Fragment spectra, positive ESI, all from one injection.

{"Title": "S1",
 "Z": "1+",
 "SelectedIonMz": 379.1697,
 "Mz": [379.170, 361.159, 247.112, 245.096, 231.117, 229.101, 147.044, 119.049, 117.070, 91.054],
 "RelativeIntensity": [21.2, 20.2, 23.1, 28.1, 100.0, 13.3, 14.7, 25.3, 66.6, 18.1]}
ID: Best ion formula, uncertain: C27H23O2+. This ion alone may not settle the call. Observed at 320 s.
Peaks:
  91.054 = C7H7+
  117.070 = C9H9+
  119.049 = C8H7O+
  147.044 = C9H7O2+
  229.101 = C18H13+
  231.117 = C18H15+
  245.096 = C18H13O+
  247.112 = C18H15O+
  361.159 = C27H21O+ (H2O lost)
  379.170 = precursor

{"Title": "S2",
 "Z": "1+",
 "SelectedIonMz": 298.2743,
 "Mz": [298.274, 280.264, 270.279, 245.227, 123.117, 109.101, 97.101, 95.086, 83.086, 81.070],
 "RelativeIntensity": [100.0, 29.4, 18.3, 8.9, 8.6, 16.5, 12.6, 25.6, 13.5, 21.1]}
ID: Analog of FA 18:2; mass difference +17.0265, +H3N. Ion formula C18H36NO2+. Treat the relationship as a lead only. Observed at 320 s.
Peaks:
  81.070 = C6H9+
  83.086 = C6H11+
  95.086 = C7H11+
  97.101 = C7H13+
  109.101 = C8H13+
  123.117 = C9H15+
  245.227 = C18H29+ (2 H2O + NH3 lost)
  280.264 = C18H34NO+ (H2O lost)
  298.274 = precursor

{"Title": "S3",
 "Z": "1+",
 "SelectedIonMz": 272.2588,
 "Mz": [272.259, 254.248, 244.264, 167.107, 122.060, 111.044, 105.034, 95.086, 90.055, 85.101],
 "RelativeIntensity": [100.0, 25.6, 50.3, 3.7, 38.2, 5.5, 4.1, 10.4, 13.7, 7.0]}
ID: Composition C16H34NO2+; not identified further. Observed at 320 s.
Peaks:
  85.101 = C6H13+
  90.055 = C3H8NO2+
  95.086 = C7H11+
  244.264 = C15H34NO+ (CO lost)
  254.248 = C16H32NO+ (H2O lost)
  272.259 = precursor

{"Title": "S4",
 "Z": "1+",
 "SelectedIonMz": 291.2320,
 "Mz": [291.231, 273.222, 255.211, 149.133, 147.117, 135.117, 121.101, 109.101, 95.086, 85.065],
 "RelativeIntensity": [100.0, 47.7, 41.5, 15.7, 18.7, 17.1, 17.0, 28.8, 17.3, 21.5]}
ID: Composition C19H31O2+; not identified further. May be an in-source fragment. Observed at 321 s.
Peaks:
  85.065 = C5H9O+
  95.086 = C7H11+
  109.101 = C8H13+
  121.101 = C9H13+
  135.117 = C10H15+
  147.117 = C11H15+
  149.133 = C11H17+
  255.211 = C19H27+ (2 H2O lost)
  273.222 = C19H29O+ (H2O lost)
  291.231 = precursor

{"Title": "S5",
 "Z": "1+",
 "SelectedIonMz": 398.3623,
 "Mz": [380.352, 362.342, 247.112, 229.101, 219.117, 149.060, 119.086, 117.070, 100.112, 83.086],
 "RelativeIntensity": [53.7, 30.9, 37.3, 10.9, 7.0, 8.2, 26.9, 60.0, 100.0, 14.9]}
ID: C24H48NO3+; most likely C24H47NO3 as [M+H]+. No structure assigned. Class: Fatty Acyls. Observed at 321 s.
Peaks:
  83.086 = C6H11+
  100.112 = C6H14N+
  117.070 = C9H9+
  119.086 = C9H11+
  362.342 = C24H44NO+ (2 H2O lost)
  380.352 = C24H46NO2+ (H2O lost)

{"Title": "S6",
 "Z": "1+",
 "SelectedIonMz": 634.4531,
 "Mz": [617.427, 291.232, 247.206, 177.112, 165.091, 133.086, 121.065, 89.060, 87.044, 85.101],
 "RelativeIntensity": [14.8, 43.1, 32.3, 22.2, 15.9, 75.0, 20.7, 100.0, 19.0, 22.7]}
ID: Putatively Nonoxynol-9 (C33H60O10, [M+NH4]+): CCCCCCCCCc1ccc(OCCOCCOCCOCCOCCOCCOCCOCCOCCO)cc1. Belongs to Phenol ethers. Observed at 323 s.
Peaks:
  85.101 = C6H13+ (piece *CCCCCC)
  87.044 = C4H7O2+
  89.060 = C4H9O2+ (piece *CCOCCO)
  121.065 = C8H9O+
  133.086 = C6H13O3+ (piece *CCOCCOCCO)
  165.091 = C10H13O2+
  177.112 = C8H17O4+ (piece *CCOCCOCCOCCO)
  247.206 = C17H27O+ (piece *CCOc1ccc(CCCCCCCCC)cc1)
  291.232 = C19H31O2+ (piece *CCOCCOc1ccc(CCCCCCCCC)cc1)
  617.427 = C33H61O10+ (NH3 lost)

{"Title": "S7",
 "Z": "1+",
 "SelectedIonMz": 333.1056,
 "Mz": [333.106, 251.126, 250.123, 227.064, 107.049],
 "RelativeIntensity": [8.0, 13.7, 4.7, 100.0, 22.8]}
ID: C20H17N2OS+; most likely C20H16N2OS as [M+H]+. No structure assigned. Class: Benzothiazoles. Observed at 323 s.
Peaks:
  107.049 = C7H7O+
  227.064 = C13H11N2S+
  333.106 = precursor
Chance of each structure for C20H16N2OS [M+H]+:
  2-[[4-(1,3-benzothiazol-2-yl)anilino]methyl]phenol, Oc1ccccc1CNc1ccc(-c2nc3ccccc3s2)cc1, p=9%
  Oc1ccccc1CNc1ccccc1-c1nc2ccccc2s1 (in silico), p=6%
  none of these, p=85%

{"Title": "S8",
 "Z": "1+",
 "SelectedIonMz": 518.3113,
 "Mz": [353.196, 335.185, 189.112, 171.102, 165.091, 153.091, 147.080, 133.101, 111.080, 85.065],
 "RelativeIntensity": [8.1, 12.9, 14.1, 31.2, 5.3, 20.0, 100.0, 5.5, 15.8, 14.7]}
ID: C29H44NO7+; most likely C29H40O7 as [M+NH4]+. No structure assigned. Observed at 325 s.
Peaks:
  85.065 = C5H9O+
  111.080 = C7H11O+
  133.101 = C10H13+
  147.080 = C10H11O+
  153.091 = C9H13O2+
  165.091 = C10H13O2+
  171.102 = C9H15O3+
  189.112 = C9H17O4+
  335.185 = C19H27O5+
  353.196 = C19H29O6+

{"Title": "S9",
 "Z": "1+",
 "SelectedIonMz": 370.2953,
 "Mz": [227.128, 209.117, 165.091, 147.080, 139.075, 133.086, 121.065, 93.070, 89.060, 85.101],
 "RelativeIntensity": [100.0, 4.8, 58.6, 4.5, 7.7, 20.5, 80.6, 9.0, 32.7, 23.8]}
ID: C21H40NO4+; most likely C21H36O4 as [M+NH4]+. No structure assigned. Class: Phenol ethers. Observed at 326 s.
Peaks:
  85.101 = C6H13+
  93.070 = C7H9+
  121.065 = C8H9O+
  139.075 = C8H11O2+
  147.080 = C10H11O+
  165.091 = C10H13O2+
  227.128 = C12H19O4+
Chance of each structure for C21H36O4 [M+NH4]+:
  CCCCCCC(C)(C)c1ccc(OCCOCCOCCO)cc1, p=29%
  none of these, p=71%

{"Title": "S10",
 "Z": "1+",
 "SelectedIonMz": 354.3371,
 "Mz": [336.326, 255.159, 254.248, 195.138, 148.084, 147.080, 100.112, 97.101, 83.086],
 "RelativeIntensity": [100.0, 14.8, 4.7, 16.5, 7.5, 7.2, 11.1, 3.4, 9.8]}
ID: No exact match. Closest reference: 3-hydroxyhexadecanoyl amylamine, CCCCCCCCCCCCCC(O)CC(=O)NCCCCC ([M+H]+ 342.3367), shifted by +12.0000 (+C). So [M+H]+ of C22H43NO2. The scaffold is a hypothesis. Observed at 327 s.
Peaks:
  83.086 = C6H11+
  97.101 = C7H13+
  100.112 = C6H14N+
  254.248 = C16H32NO+
  336.326 = C22H42NO+ (H2O lost)

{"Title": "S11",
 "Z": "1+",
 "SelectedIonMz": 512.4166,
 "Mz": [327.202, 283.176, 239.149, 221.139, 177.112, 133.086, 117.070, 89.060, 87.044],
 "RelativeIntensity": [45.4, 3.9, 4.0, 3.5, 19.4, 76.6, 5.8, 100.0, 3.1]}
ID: C26H58NO8+; most likely C26H54O8 as [M+NH4]+. No structure assigned. Class: Organooxygen compounds. Observed at 327 s.
Peaks:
  89.060 = C4H9O2+
  117.070 = C9H9+
  133.086 = C6H13O3+
  177.112 = C8H17O4+
  327.202 = C14H31O8+
Chance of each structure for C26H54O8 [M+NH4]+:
  Dodecylheptaglycol, CCCCCCCCCCCCOCCOCCOCCOCCOCCOCCOCCO, p=30%
  CCCCCCCCCCC(C)OCCOCCOCCOCCOCCOCCOCCO (in silico), p=5%
  none of these, p=65%

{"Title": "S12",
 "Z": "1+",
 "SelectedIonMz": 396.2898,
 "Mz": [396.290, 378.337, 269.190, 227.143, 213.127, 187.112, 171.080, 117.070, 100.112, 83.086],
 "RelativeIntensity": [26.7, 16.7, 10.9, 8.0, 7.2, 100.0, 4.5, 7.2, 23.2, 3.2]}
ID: C26H38NO2+; most likely C26H37NO2 as [M+H]+. No structure assigned. Class: Prenol lipids. Observed at 327 s.
Peaks:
  100.112 = C6H14N+
  117.070 = C9H9+
  171.080 = C12H11O+
  187.112 = C13H15O+
  213.127 = C15H17O+
  227.143 = C16H19O+
  269.190 = C19H25O+
  396.290 = precursor
Chance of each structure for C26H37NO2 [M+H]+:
  CC(C)c1ccc2c(c1)C(=O)CC1C(C)(C(=O)NC3CCCCC3)CCCC21C (in silico), p=9%
  CC(C)c1ccc2c(c1)C(=O)CC1C(C)(C(=O)N3CCCCCC3)CCCC21C (in silico), p=3%
  none of these, p=88%

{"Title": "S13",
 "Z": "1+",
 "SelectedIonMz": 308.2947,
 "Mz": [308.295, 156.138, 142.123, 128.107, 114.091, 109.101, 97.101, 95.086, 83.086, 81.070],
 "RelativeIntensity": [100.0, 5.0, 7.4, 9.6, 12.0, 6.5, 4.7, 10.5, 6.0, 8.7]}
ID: C20H38NO+; most likely C20H37NO as [M+H]+. No structure assigned. Class: Fatty Acyls. Observed at 328 s.
Peaks:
  81.070 = C6H9+
  83.086 = C6H11+
  95.086 = C7H11+
  97.101 = C7H13+
  109.101 = C8H13+
  114.091 = C6H12NO+
  128.107 = C7H14NO+
  142.123 = C8H16NO+
  156.138 = C9H18NO+
  308.295 = precursor

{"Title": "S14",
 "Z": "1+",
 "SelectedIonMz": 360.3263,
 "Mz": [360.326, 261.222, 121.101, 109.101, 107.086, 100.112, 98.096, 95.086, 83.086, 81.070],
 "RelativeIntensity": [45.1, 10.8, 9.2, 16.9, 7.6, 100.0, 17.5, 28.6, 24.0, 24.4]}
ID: C24H42NO+; most likely C24H41NO as [M+H]+. No structure assigned. Observed at 328 s.
Peaks:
  81.070 = C6H9+
  83.086 = C6H11+
  95.086 = C7H11+
  98.096 = C6H12N+
  100.112 = C6H14N+
  107.086 = C8H11+
  109.101 = C8H13+
  121.101 = C9H13+
  261.222 = C18H29O+ (C6H13N lost)
  360.326 = precursor

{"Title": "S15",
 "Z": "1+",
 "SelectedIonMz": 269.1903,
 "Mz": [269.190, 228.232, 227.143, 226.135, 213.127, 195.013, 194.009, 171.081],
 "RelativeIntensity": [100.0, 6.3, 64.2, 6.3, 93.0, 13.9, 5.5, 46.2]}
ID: Composition C19H25O+; not identified further. May be an in-source fragment. Observed at 328 s.
Peaks:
  171.081 = C12H11O+ (C7H14 lost)
  213.127 = C15H17O+ (C4H8 lost)
  227.143 = C16H19O+ (C3H6 lost)
  269.190 = precursor

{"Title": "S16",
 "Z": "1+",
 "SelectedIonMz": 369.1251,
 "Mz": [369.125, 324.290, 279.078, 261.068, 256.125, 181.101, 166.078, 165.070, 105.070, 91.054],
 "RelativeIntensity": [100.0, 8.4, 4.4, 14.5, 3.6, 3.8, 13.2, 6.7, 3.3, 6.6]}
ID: C21H22O4P+; most likely C21H21O4P as [M+H]+. No structure assigned. Class: Organic phosphoric acids and derivatives. Observed at 329 s.
Peaks:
  91.054 = C7H7+
  105.070 = C8H9+
  165.070 = C13H9+
  166.078 = C13H10+•
  181.101 = C14H13+
  256.125 = C20H16+•
  261.068 = C14H14O3P+
  279.078 = C14H16O4P+ (C7H6 lost)
  369.125 = precursor

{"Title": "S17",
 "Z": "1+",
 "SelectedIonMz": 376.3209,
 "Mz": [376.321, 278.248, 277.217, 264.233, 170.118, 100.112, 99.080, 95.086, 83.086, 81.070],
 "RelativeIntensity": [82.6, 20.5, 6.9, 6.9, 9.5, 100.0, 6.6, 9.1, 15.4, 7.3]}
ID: Best ion formula, uncertain: C24H42NO2+. Observed at 331 s.
Peaks:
  81.070 = C6H9+
  83.086 = C6H11+
  95.086 = C7H11+
  99.080 = C6H11O+
  100.112 = C6H14N+
  170.118 = C9H16NO2+
  264.233 = C17H30NO+
  277.217 = C18H29O2+ (C6H13N lost)
  278.248 = C18H32NO+ (C6H10O lost)
  376.321 = precursor

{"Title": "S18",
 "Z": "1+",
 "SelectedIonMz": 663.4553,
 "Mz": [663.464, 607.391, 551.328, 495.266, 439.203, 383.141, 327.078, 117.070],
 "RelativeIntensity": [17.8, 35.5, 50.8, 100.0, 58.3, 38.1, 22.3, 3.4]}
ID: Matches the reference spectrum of Tris(2,4-di-tert-butylphenyl)phosphate. Formula C42H63O4P, ion [M+H]+, structure CC(C)(C)c1ccc(OP(=O)(Oc2ccc(C(C)(C)C)cc2C(C)(C)C)Oc2ccc(C(C)(C)C)cc2C(C)(C)C)c(C(C)(C)C)c1. Belongs to Organic acids and derivatives > Organic phosphoric acids and derivatives. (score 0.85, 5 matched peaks). Observed at 332 s.
Peaks:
  383.141 = C22H24O4P+
  439.203 = C26H32O4P+
  495.266 = C30H40O4P+
  551.328 = C34H48O4P+
  607.391 = C38H56O4P+ (C4H8 lost)

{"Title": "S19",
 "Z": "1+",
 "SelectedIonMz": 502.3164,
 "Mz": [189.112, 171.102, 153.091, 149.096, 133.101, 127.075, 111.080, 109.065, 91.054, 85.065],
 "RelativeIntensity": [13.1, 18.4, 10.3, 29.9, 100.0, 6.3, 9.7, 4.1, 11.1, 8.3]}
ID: [M+NH4]+ of C29H40O6; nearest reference CCCc1ccc(C2OC(C(O)CO)C3OC(c4ccc(CCC)cc4)OC(CCC)C3O2)cc1, or a close isomer. (Benzene and substituted derivatives). Observed at 332 s.
Peaks:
  85.065 = C5H9O+
  91.054 = C7H7+
  109.065 = C7H9O+
  133.101 = C10H13+
  149.096 = C10H13O+
  153.091 = C9H13O2+
  171.102 = C9H15O3+
  189.112 = C9H17O4+

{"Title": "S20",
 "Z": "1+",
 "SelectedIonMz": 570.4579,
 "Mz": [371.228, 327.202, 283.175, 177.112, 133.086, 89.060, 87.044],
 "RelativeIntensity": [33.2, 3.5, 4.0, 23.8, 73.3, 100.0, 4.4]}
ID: C29H64NO9+; most likely C29H60O9 as [M+NH4]+. No structure assigned. Class: Organooxygen compounds. Observed at 334 s.
Peaks:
  87.044 = C4H7O2+
  89.060 = C4H9O2+
  133.086 = C6H13O3+
  177.112 = C8H17O4+
  371.228 = C16H35O9+
Chance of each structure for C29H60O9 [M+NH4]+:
  CCCCCCCCCCCC(C)OCCOCCOCCOCCOCCOCCOCCOCCO, p=26%
  CCCCCCCCCCCCCOCCOCCOCCOCCOCCOCCOCCOCCO, p=14%
  CCCCCCCCCCC(CC)OCCOCCOCCOCCOCCOCCOCCOCCO (in silico), p=4%
  CCCCCCC(CCCCCC)OCCOCCOCCOCCOCCOCCOCCOCCO (in silico), p=3%
  none of these, p=53%

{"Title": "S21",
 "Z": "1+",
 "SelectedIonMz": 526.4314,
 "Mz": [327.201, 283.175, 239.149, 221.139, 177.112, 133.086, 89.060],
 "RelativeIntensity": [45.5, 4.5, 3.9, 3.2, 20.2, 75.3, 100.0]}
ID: C27H60NO8+; most likely C27H56O8 as [M+NH4]+. No structure assigned. Class: Organooxygen compounds. Observed at 335 s.
Peaks:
  283.175 = C12H27O7+
  327.201 = C14H31O8+
Chance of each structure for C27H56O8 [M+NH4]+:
  CCCCCCCCCCCCCOCCOCCOCCOCCOCCOCCOCCO, p=19%
  CCCCCCCCCCCC(C)OCCOCCOCCOCCOCCOCCOCCO (in silico), p=10%
  none of these, p=71%

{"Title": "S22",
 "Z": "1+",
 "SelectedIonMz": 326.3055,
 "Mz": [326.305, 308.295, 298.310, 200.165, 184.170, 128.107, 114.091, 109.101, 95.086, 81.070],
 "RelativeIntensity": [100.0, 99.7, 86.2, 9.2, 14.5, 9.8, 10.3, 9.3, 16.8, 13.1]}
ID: C20H40NO2+; most likely C20H39NO2 as [M+H]+. No structure assigned. Observed at 336 s.
Peaks:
  81.070 = C6H9+
  95.086 = C7H11+
  109.101 = C8H13+
  114.091 = C6H12NO+
  128.107 = C7H14NO+
  184.170 = C11H22NO+
  200.165 = C11H22NO2+
  298.310 = C19H40NO+ (CO lost)
  308.295 = C20H38NO+ (H2O lost)
  326.305 = precursor

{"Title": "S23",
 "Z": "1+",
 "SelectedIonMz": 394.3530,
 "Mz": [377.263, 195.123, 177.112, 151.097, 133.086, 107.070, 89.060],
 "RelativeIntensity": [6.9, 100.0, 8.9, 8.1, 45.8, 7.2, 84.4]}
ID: C21H48NO5+; most likely C21H44O5 as [M+NH4]+. No structure assigned. Class: Organooxygen compounds. Observed at 336 s.
Peaks:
  107.070 = C4H11O3+
  151.097 = C6H15O4+
  195.123 = C8H19O5+
Chance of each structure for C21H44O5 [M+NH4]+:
  2-[2-[2-(2-tridecoxyethoxy)ethoxy]ethoxy]ethanol, CCCCCCCCCCCCCOCCOCCOCCOCCO, p=13%
  2-[2-[2-(2-tridecan-7-yloxyethoxy)ethoxy]ethoxy]ethanol, CCCCCCC(CCCCCC)OCCOCCOCCOCCO, p=6%
  CCCCCCCCCCCC(C)OCCOCCOCCOCCO (in silico), p=4%
  none of these, p=77%

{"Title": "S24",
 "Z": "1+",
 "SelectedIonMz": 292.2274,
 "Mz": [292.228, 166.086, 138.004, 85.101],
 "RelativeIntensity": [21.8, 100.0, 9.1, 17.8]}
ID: C18H30NO2+; most likely C18H29NO2 as [M+H]+. No structure assigned. Observed at 338 s.
Peaks:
  85.101 = C6H13+
  166.086 = C9H12NO2+
  292.228 = precursor
Chance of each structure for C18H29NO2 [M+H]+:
  2-(nonan-2-ylamino)-3-phenylpropanoic acid, CCCCCCCC(C)NC(Cc1ccccc1)C(=O)O, p=24%
  none of these, p=76%

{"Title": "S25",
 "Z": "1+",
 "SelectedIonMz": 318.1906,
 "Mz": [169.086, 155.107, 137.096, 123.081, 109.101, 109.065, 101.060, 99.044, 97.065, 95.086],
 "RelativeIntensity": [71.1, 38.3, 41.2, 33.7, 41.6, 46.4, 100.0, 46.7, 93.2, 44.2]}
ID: C15H28NO6+; most likely C15H24O6 as [M+NH4]+. No structure assigned. Observed at 339 s.
Peaks:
  95.086 = C7H11+
  97.065 = C6H9O+
  99.044 = C5H7O2+
  101.060 = C5H9O2+
  109.065 = C7H9O+
  109.101 = C8H13+
  137.096 = C9H13O+
  155.107 = C9H15O2+
  169.086 = C9H13O3+

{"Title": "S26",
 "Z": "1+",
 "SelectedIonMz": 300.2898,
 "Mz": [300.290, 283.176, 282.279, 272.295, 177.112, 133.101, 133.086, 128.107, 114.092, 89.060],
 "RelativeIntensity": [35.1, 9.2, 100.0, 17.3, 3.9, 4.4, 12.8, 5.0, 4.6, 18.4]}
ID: Composition C18H38NO2+; not identified further. May be an in-source fragment. Observed at 340 s.
Peaks:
  114.092 = C6H12NO+
  128.107 = C7H14NO+
  133.101 = C10H13+
  272.295 = C17H38NO+ (CO lost)
  282.279 = C18H36NO+ (H2O lost)
  300.290 = precursor

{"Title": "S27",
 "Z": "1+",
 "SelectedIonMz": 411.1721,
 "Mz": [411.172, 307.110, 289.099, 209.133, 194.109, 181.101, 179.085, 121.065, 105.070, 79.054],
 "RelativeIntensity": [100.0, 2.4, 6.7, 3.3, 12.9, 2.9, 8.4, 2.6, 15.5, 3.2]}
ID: C24H28O4P+; most likely C24H27O4P as [M+H]+. No structure assigned. Class: Organic phosphoric acids and derivatives. Observed at 341 s.
Peaks:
  79.054 = C6H7+
  105.070 = C8H9+
  121.065 = C8H9O+
  179.085 = C14H11+
  181.101 = C14H13+
  194.109 = C15H14+•
  209.133 = C16H17+
  289.099 = C16H18O3P+
  307.110 = C16H20O4P+
  411.172 = precursor

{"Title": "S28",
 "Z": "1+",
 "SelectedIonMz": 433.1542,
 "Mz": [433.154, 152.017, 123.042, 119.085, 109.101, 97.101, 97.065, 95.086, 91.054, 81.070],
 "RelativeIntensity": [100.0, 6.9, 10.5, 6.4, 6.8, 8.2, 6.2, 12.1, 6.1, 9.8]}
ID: C24H27NaO4P+; most likely C24H27O4P as [M+Na]+. No structure assigned. Class: Organic phosphoric acids and derivatives. This ion alone may not settle the call. Observed at 341 s.
Peaks:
  81.070 = C6H9+
  91.054 = C7H7+
  95.086 = C7H11+
  97.065 = C6H9O+
  97.101 = C7H13+
  109.101 = C8H13+
  119.085 = C9H11+
  433.154 = precursor

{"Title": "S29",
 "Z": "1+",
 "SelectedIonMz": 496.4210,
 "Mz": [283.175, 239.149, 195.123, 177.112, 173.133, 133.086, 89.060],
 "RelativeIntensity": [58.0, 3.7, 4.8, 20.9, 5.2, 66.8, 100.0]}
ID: C26H58NO7+; most likely C26H54O7 as [M+NH4]+. No structure assigned. Class: Organooxygen compounds. Observed at 342 s.
Peaks:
  173.133 = C13H17+
  195.123 = C8H19O5+
  283.175 = C12H27O7+
Chance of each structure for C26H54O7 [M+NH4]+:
  3,6,9,12,15,18-Hexaoxadotriacontan-1-ol, CCCCCCCCCCCCCCOCCOCCOCCOCCOCCOCCO, p=30%
  CCCCCCCCCCCCC(C)OCCOCCOCCOCCOCCOCCO (in silico), p=7%
  none of these, p=63%

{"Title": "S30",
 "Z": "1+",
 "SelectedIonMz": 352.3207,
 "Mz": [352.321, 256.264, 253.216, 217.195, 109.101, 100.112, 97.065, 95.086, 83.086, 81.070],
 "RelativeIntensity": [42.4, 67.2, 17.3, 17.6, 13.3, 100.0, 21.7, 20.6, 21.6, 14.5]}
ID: C22H42NO2+; most likely C22H41NO2 as [M+H]+. No structure assigned. Observed at 344 s.
Peaks:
  81.070 = C6H9+
  83.086 = C6H11+
  95.086 = C7H11+
  97.065 = C6H9O+
  100.112 = C6H14N+
  109.101 = C8H13+
  253.216 = C16H29O2+ (C6H13N lost)
  256.264 = C16H34NO+ (C6H8O lost)
  352.321 = precursor

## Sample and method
Species: Marinobacter
Acquired on: Q Exactive
Study design: Small molecules were examined in the inhibitory zone of Marinobacter cultures. Cultures appear to be grown with and without 3 mM iron, with A and B series replicates, and compared by LC-MS/MS.
Preparation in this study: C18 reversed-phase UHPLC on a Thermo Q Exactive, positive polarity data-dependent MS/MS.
Treatment: iron 3 mM
Project: Bacterial inhibitory zone exp 20190118
Keywords: bacteria
Repository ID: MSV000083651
